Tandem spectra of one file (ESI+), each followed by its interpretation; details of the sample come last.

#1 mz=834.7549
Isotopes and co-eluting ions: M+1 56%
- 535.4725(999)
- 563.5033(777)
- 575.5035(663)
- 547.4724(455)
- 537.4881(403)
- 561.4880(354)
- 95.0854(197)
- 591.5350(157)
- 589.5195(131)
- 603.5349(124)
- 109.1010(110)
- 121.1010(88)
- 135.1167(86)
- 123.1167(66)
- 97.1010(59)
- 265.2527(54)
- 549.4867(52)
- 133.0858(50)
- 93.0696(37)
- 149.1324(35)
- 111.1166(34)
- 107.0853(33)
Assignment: [M+NH4]+ of TG 49:2, C52H96O6 (rule-based lipid annotation). Sum composition; the individual chains are not resolved. Eluted at 726 s. CE 35.

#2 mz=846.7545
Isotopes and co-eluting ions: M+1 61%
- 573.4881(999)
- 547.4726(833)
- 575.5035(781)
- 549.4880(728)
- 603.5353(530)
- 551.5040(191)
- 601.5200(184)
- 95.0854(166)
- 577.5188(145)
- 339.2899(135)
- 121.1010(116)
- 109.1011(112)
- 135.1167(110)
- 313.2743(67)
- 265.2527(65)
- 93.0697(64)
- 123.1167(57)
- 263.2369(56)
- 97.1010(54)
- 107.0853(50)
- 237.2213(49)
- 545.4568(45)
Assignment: [M+NH4]+ of TG 50:3, C53H96O6 (rule-based lipid annotation). Eluted at 727 s. CE 35.

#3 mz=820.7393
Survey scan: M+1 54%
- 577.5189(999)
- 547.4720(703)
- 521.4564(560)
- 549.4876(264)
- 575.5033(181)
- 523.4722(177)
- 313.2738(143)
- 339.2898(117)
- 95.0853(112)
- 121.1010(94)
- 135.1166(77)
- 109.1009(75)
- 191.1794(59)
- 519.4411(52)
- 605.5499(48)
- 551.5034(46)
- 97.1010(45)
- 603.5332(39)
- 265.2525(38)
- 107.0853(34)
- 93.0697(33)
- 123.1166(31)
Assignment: Level 3: TG 48:2 | C51H94O6 | [M+NH4]+. Eluted at 727 s. CE 35.

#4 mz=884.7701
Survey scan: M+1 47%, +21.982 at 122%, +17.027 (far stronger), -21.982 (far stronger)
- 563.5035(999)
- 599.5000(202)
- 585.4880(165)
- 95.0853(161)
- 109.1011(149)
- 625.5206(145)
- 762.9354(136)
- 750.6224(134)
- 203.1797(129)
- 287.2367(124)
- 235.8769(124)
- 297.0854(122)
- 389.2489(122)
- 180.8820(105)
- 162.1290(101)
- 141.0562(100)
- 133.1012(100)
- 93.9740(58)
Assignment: Level 3: TG 53:5 | C56H98O6 | [M+NH4]+. Only the total of carbons and double bonds is known. Eluted at 728 s. CE 35.

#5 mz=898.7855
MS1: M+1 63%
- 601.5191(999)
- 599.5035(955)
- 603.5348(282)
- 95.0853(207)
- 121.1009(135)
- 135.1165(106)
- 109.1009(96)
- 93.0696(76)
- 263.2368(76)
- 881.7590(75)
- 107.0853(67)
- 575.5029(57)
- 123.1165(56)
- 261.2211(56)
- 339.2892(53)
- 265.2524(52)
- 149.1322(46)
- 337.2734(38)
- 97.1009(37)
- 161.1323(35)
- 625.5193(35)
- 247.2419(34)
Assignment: Level 3: TG 54:5 | C57H100O6 | [M+NH4]+. Eluted at 728 s. CE 35.

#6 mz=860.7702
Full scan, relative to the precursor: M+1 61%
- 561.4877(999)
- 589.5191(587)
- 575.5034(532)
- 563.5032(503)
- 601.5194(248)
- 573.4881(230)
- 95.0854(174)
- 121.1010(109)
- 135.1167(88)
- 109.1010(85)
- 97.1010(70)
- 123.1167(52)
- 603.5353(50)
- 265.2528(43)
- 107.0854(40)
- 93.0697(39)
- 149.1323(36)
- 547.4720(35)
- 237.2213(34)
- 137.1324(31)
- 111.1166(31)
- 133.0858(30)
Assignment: Lipid: TG 51:3 (C54H98O6, [M+NH4]+). Only the total of carbons and double bonds is known. Eluted at 728 s. CE 35.

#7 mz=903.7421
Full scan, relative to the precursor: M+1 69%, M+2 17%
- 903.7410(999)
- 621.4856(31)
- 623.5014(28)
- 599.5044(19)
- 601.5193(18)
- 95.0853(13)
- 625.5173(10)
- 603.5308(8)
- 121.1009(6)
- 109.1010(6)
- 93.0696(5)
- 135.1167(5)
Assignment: Likely formula C57H100O6 ([M+Na]+, ion C57H100NaO6+). Class: Glycerolipids. Estimated probability 0.96. Eluted at 728 s. CE 35.

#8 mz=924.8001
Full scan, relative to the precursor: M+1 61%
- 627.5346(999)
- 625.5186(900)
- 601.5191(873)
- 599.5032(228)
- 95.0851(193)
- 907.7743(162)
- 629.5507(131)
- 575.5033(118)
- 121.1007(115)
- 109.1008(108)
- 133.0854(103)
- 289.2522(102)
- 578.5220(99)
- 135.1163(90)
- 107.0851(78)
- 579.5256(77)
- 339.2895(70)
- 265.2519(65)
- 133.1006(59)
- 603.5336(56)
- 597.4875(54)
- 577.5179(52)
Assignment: Lipid: TG 56:6 (C59H102O6, [M+NH4]+). Only the total of carbons and double bonds is known. Eluted at 729 s. CE 35.

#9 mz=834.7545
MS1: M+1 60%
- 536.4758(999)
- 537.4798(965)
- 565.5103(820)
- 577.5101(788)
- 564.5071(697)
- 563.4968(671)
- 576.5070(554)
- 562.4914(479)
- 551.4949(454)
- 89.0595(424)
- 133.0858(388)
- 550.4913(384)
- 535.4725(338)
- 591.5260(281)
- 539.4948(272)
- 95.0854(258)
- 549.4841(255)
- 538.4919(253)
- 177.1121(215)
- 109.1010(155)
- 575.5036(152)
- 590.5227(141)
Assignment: [M+NH4]+ of TG 49:2, C52H96O6 (rule-based lipid annotation). Eluted at 729 s. CE 35.

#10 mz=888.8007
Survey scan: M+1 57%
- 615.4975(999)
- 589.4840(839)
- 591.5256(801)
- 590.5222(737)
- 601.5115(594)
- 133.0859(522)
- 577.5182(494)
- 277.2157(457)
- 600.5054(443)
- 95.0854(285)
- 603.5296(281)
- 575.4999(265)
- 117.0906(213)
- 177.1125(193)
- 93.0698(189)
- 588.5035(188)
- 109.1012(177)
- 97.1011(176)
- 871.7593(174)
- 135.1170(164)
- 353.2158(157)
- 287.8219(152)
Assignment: Lipid: TG 53:3 (C56H102O6, [M+NH4]+). Eluted at 729 s. CE 35.

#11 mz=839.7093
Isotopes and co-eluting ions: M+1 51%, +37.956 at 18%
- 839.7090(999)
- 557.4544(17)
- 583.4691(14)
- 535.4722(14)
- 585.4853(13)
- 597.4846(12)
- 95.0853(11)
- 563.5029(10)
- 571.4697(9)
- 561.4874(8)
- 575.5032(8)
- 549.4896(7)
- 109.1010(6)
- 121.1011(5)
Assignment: Likely formula C52H96O6 ([M+Na]+, ion C52H96NaO6+). Class: Glycerolipids. Estimated probability 0.97. Eluted at 729 s. CE 35.

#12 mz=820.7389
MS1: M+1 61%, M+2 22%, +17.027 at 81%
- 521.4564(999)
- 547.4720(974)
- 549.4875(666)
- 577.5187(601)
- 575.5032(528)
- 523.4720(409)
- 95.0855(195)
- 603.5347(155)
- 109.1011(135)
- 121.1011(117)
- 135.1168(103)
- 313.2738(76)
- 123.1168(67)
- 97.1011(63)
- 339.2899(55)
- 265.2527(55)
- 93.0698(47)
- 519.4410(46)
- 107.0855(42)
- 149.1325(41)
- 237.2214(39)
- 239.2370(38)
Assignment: Level 3: TG 48:2 | C51H94O6 | [M+NH4]+. Eluted at 730 s. CE 35.

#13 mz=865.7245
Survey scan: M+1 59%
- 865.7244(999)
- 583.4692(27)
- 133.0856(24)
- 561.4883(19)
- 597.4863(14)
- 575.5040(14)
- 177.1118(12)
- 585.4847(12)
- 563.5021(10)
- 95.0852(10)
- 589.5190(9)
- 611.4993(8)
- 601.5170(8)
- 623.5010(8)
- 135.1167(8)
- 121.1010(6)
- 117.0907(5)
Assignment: Likely formula C54H98O6 ([M+Na]+, ion C54H98NaO6+). Class: Glycerolipids. Estimated probability 0.97. Eluted at 731 s. CE 35.

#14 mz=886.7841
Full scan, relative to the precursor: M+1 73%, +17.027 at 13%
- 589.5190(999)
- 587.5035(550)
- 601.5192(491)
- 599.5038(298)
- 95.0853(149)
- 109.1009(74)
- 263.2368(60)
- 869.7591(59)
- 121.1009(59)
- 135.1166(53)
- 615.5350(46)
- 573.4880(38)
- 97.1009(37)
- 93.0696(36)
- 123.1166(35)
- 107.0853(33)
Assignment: Level 3: TG 53:4 | C56H100O6 | [M+NH4]+. Sum composition; the individual chains are not resolved. Eluted at 731 s. CE 35.

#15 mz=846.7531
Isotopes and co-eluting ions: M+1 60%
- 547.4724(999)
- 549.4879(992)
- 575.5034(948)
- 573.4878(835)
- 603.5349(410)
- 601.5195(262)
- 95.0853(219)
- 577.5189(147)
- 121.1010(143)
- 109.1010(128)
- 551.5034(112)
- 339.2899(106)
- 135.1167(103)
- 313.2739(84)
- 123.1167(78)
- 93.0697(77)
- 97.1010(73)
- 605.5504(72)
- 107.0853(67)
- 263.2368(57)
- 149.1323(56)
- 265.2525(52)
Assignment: Lipid: TG 50:3 (C53H96O6, [M+NH4]+). Eluted at 731 s. CE 35.

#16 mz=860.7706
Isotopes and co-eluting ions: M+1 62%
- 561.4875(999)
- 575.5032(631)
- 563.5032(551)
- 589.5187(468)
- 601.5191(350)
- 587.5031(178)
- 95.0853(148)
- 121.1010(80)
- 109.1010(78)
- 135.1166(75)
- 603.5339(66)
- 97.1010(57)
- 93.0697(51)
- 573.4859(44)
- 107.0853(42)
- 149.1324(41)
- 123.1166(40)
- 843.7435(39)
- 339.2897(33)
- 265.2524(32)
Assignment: Lipid: TG 51:3 (C54H98O6, [M+NH4]+). Sum composition; the individual chains are not resolved. Eluted at 731 s. CE 35.

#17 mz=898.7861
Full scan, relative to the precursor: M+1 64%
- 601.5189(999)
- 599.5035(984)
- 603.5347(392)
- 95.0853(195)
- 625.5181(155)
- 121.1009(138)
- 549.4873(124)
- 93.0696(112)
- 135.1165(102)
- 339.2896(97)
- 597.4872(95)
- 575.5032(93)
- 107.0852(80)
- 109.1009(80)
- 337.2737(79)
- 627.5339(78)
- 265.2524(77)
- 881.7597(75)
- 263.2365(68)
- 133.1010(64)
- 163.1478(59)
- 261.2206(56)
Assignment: [M+NH4]+ of TG 54:5, C57H100O6 (rule-based lipid annotation). Eluted at 731 s. CE 35.

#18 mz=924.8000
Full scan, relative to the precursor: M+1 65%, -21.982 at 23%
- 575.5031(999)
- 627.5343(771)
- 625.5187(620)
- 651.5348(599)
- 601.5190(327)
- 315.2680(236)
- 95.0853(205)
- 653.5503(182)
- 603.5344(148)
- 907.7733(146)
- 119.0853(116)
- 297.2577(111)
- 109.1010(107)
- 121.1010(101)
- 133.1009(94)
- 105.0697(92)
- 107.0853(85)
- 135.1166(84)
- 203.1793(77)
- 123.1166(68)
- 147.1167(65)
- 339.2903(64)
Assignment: [M+NH4]+ of TG 56:6, C59H102O6 (rule-based lipid annotation). Sum composition; the individual chains are not resolved. Eluted at 732 s. CE 35.

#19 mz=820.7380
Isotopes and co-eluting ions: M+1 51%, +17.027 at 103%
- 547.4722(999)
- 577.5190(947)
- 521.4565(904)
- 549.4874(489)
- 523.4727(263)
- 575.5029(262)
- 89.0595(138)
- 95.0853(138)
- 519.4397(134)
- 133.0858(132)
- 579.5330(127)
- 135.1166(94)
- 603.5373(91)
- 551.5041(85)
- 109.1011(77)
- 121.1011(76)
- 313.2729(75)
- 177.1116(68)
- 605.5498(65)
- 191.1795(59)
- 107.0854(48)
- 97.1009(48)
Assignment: Level 3: TG 48:2 | C51H94O6 | [M+NH4]+. Only the total of carbons and double bonds is known. Eluted at 734 s. CE 35.

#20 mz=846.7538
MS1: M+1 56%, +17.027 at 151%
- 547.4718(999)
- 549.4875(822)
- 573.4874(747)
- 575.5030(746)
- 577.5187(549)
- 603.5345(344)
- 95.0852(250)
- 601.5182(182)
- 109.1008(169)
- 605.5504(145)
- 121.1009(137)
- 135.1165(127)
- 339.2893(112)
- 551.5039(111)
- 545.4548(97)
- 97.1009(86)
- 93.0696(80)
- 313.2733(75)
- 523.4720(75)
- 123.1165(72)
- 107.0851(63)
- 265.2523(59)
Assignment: Lipid: TG 50:3 (C53H96O6, [M+NH4]+). Eluted at 735 s. CE 35.

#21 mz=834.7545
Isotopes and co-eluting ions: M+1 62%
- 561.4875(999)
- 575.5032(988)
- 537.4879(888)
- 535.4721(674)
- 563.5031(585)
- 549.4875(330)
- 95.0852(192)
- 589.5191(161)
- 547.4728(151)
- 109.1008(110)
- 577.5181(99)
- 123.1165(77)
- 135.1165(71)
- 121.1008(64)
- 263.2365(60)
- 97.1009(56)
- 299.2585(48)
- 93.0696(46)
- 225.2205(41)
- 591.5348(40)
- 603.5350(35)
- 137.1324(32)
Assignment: [M+NH4]+ of TG 49:2, C52H96O6 (rule-based lipid annotation). Sum composition; the individual chains are not resolved. Eluted at 735 s. CE 35.

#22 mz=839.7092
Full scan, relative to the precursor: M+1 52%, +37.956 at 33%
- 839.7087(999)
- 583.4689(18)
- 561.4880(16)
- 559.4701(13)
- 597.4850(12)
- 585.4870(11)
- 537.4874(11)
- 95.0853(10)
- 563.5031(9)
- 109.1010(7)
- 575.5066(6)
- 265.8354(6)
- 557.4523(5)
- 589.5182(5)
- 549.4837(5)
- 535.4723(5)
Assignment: Likely formula C52H96O6 ([M+Na]+, ion C52H96NaO6+). Class: Glycerolipids. Estimated probability 0.95. Eluted at 735 s. CE 35.

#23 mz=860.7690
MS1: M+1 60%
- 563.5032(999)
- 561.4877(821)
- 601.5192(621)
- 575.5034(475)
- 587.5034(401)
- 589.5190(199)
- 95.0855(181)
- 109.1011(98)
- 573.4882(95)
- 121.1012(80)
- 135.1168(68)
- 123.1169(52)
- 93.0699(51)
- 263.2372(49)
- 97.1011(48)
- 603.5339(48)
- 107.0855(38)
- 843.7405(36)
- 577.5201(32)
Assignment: [M+NH4]+ of TG 51:3, C54H98O6 (rule-based lipid annotation). Eluted at 737 s. CE 35.

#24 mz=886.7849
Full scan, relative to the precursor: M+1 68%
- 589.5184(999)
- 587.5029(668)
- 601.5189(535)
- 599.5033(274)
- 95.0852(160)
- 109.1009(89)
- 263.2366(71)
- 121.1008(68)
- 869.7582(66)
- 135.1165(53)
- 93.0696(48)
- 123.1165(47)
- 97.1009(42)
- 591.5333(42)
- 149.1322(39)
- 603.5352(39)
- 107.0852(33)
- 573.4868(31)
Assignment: [M+NH4]+ of TG 53:4, C56H100O6 (rule-based lipid annotation). Eluted at 737 s. CE 35.

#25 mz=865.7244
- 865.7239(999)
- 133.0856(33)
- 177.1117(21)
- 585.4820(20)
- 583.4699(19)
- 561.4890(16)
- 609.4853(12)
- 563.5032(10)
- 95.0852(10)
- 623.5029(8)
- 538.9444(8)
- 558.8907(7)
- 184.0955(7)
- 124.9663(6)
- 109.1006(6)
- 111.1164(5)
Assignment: Tentative composition C54H98NaO6+. Eluted at 737 s. CE 35.

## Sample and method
Organism: Homo sapiens
Mass spectrometer: Obitrap ID-X Tribrid
Study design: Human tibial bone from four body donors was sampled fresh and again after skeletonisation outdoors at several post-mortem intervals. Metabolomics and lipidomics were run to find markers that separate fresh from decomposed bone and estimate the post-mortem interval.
This injection: method: reversed-phase C18, positive ESI, lipidomics; time: 872 days post-mortem; clinical group: deceased body donor; material: tibial bone; decomposition stage: Skeletonised
Data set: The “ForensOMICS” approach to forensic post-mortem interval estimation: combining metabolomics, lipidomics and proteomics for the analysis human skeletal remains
